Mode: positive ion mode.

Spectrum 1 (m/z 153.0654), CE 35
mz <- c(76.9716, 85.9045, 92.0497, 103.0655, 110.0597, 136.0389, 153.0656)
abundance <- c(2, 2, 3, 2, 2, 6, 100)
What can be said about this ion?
Ion C7H9N2O2+, likely [M+H]+ of C7H8N2O2; structure open. Observed at 2.6 min.
Structure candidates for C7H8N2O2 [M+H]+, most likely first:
  48% N1-Methyl-4-pyridone-3-carboxamide, Cn1ccc(=O)c(C(N)=O)c1
  4% 4-(hydroxyamino)benzamide, NC(=O)c1ccc(NO)cc1
  48% none of these
Assigned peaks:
  m/z 92.0497 C6H6N+ (CH3NO2 lost)
  m/z 110.0597 C6H8NO+ (HNCO lost)
  m/z 136.0389 C7H6NO2+ (NH3 lost)
  m/z 153.0656 precursor

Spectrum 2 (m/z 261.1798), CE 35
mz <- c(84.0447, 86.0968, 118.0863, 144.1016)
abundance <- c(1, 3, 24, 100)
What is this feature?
Composition C12H25N2O4+; not identified further. Observed at 4.7 min.
Assigned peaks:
  m/z 118.0863 C5H12NO2+ (C7H13NO2 lost)
  m/z 144.1016 C7H14NO2+ (C5H11NO2 lost)

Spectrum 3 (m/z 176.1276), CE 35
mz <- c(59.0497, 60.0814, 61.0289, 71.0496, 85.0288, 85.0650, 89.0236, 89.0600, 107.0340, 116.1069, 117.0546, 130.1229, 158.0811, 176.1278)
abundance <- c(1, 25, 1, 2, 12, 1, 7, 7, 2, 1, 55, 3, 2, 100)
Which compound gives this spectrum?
Composition C8H18NO3+; not identified further. Observed at 5.3 min.
Structure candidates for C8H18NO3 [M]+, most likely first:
  14% (3-carboxy-3-methoxypropyl)-trimethylazanium, COC(CC[N+](C)(C)C)C(=O)O
  6% COC(=O)C(O)CC[N+](C)(C)C (in silico)
  80% none of these
Assigned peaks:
  m/z 60.0814 C3H10N+ (C5H8O3 lost)
  m/z 71.0496 C4H7O+ (C4H11NO2 lost)
  m/z 85.0288 C4H5O2+ (C4H13NO lost)
  m/z 89.0236 C3H5O3+ (C5H13N lost)
  m/z 89.0600 C4H9O2+ (C4H9NO lost)
  m/z 117.0546 C5H9O3+ (C3H9N lost)
  m/z 130.1229 C7H16NO+ (CH2O2 lost)
  m/z 176.1278 precursor

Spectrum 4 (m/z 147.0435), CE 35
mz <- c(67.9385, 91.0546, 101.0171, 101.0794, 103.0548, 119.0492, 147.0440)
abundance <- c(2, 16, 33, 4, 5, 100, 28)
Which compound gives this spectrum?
Composition C9H7O2+; not identified further. Observed at 5.6 min.
Assigned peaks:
  m/z 91.0546 C7H7+ (C2O2 lost)
  m/z 103.0548 C8H7+ (CO2 lost)
  m/z 119.0492 C8H7O+ (CO lost)
  m/z 147.0440 precursor

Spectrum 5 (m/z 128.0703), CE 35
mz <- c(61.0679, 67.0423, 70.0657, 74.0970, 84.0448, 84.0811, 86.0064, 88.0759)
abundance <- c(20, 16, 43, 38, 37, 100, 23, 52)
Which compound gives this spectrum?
Composition C6H10NO2+; not identified further. Observed at 5.9 min.
Assigned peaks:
  m/z 70.0657 C4H8N+ (C2H2O2 lost)
  m/z 84.0448 C4H6NO+ (C2H4O lost)
  m/z 84.0811 C5H10N+ (CO2 lost)

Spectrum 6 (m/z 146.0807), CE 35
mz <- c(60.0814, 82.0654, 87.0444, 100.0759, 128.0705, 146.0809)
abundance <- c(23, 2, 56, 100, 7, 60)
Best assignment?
Ion C6H12NO3+, likely [M+H]+ of C6H11NO3; structure open. Likely class: Carboxylic acids and derivatives. Observed at 5.9 min.
Structure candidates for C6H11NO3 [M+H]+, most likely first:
  11% CN1CC(O)CC1C(=O)O
  3% O=C(O)C1CCC(O)CN1
  86% none of these
Assigned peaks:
  m/z 60.0814 C3H10N+ (C3H2O3 lost)
  m/z 87.0444 C4H7O2+ (C2H5NO lost)
  m/z 100.0759 C5H10NO+ (CH2O2 lost)
  m/z 128.0705 C6H10NO2+ (H2O lost)
  m/z 146.0809 precursor

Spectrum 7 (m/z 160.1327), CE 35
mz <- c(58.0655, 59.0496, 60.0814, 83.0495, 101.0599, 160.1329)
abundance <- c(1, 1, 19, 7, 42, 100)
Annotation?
Composition C8H18NO2+; not identified further. Observed at 6.3 min.
Assigned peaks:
  m/z 60.0814 C3H10N+ (C5H8O2 lost)
  m/z 83.0495 C5H7O+ (C3H11NO lost)
  m/z 101.0599 C5H9O2+ (C3H9N lost)
  m/z 160.1329 precursor

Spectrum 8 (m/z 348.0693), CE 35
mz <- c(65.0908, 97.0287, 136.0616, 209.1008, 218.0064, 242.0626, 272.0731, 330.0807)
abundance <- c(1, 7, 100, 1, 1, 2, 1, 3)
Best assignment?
3'-AMP, Nc1ncnc2c1ncn2C1OC(CO)C(OP(=O)(O)O)C1O or a close isomer (C10H14N5O7P, [M+H]+). Likely class: Purine nucleotides. Observed at 7.2 min.
Structure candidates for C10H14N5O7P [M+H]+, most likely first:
  30% 2'-Adenylic acid, Nc1ncnc2c1ncn2C1OC(CO)C(O)C1OP(=O)(O)O
  22% 3'-AMP, Nc1ncnc2c1ncn2C1OC(CO)C(OP(=O)(O)O)C1O
  3% adenosine 5'-monophosphate, Nc1ncnc2c1ncn2C1OC(COP(=O)(O)O)C(O)C1O
  45% none of these
Assigned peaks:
  m/z 97.0287 C5H5O2+
  m/z 136.0616 C5H6N5+

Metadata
Species: Mus musculus
Acquired on: Thermo Q Exactive Orbitrap
Genotype: wild type
Method: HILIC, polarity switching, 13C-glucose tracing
Material: placenta
Run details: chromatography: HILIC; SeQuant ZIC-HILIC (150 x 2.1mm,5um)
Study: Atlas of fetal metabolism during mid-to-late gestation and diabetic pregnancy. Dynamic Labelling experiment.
